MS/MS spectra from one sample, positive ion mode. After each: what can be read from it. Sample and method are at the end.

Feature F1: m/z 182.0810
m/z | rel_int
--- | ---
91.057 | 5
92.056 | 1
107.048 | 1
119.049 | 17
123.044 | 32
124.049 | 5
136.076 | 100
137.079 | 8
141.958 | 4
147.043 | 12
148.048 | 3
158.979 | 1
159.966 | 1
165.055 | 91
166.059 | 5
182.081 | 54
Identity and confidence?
C9H11NO3, seen as [M+H]+. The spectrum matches Tyrosine, NC(Cc1ccc(O)cc1)C(=O)O (MSI level 2). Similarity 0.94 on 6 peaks. Retention time: 0.6 min.
Annotated peaks: 119.049 = C8H7O+ loss of CH5NO2; 123.044 = C7H7O2+ loss of C2H5NO; 136.076 = C8H10NO+ loss of CH2O2; 165.055 = C9H9O3+ loss of NH3; 182.081 = precursor

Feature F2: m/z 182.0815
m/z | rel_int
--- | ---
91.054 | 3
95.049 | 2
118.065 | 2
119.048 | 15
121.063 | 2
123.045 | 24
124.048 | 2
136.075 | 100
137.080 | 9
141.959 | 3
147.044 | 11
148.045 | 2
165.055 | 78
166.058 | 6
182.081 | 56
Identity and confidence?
[M+H]+, C9H11NO3, NC(Cc1ccc(O)cc1)C(=O)O, Tyrosine [level 2]. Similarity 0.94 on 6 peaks. Retention time: 0.6 min.
Annotated peaks: 91.054 = C7H7+ loss of C2H5NO3; 95.049 = C6H7O+ loss of C3H5NO2; 119.048 = C8H7O+ loss of CH5NO2; 123.045 = C7H7O2+ loss of C2H5NO; 136.075 = C8H10NO+ loss of CH2O2; 147.044 = C9H7O2+ loss of H2O + NH3; 165.055 = C9H9O3+ loss of NH3; 182.081 = precursor

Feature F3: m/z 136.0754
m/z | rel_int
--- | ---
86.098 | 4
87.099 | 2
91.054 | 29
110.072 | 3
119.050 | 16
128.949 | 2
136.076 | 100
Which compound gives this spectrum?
Composition C8H10NO+; not identified further. Possibly formed in the source. Retention time: 0.6 min.
Annotated peaks: 91.054 = C7H7+ loss of CH3NO; 119.050 = C8H7O+ loss of NH3; 136.076 = precursor

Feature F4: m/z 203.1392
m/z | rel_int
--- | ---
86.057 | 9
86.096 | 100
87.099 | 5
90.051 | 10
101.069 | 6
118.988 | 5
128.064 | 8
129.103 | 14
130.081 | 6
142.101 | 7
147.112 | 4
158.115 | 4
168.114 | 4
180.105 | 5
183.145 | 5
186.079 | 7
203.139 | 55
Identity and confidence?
C9H19N2O3+; most likely C9H18N2O3 as [M+H]+. No structure assigned. Retention time: 0.7 min.
Possible structures for C9H18N2O3 [M+H]+ (probability): Leu-ala, CC(C)CC(N)C(=O)NC(C)C(=O)O, p=0.13; Ala-Ile, CCC(C)C(NC(=O)C(C)N)C(=O)O, p=0.07; 2-[[(2S)-2-aminohexanoyl]amino]propanoic acid, CCCCC(N)C(=O)NC(C)C(=O)O, p=0.03; none of these, p=0.77
Annotated peaks: 86.096 = C5H12N+ loss of C4H7NO3; 129.103 = C6H13N2O+ loss of C3H6O2; 203.139 = precursor

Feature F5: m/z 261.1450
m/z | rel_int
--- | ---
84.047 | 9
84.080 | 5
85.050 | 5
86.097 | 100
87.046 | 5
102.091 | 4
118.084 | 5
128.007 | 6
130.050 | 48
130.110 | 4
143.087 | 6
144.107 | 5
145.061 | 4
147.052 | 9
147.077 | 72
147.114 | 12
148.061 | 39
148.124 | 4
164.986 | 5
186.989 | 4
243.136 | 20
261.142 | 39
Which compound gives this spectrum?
C11H21N2O5+; most likely C11H20N2O5 as [M+H]+. No structure assigned. Retention time: 0.7 min.
Annotated peaks: 84.080 = C5H10N+ loss of C6H11NO5; 86.097 = C5H12N+ loss of C6H9NO5; 102.091 = C5H12NO+ loss of C6H9NO4; 130.050 = C5H8NO3+ loss of C6H13NO2; 145.061 = C5H9N2O3+ loss of C6H12O2; 147.077 = C5H11N2O3+ loss of C6H10O2; 147.114 = C6H15N2O2+ loss of C5H6O3; 148.061 = C5H10NO4+ loss of C6H11NO; 261.142 = precursor

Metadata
Organism: Homo sapiens
MS platform: maXis
Study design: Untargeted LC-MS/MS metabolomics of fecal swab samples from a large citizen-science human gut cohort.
This injection: material: feces; clinical group: unhealthy (not otherwise specified); extract: 90% ethanol, resuspended in 50% methanol
Study: AmericanGut3K dataset
Tags: Fecal
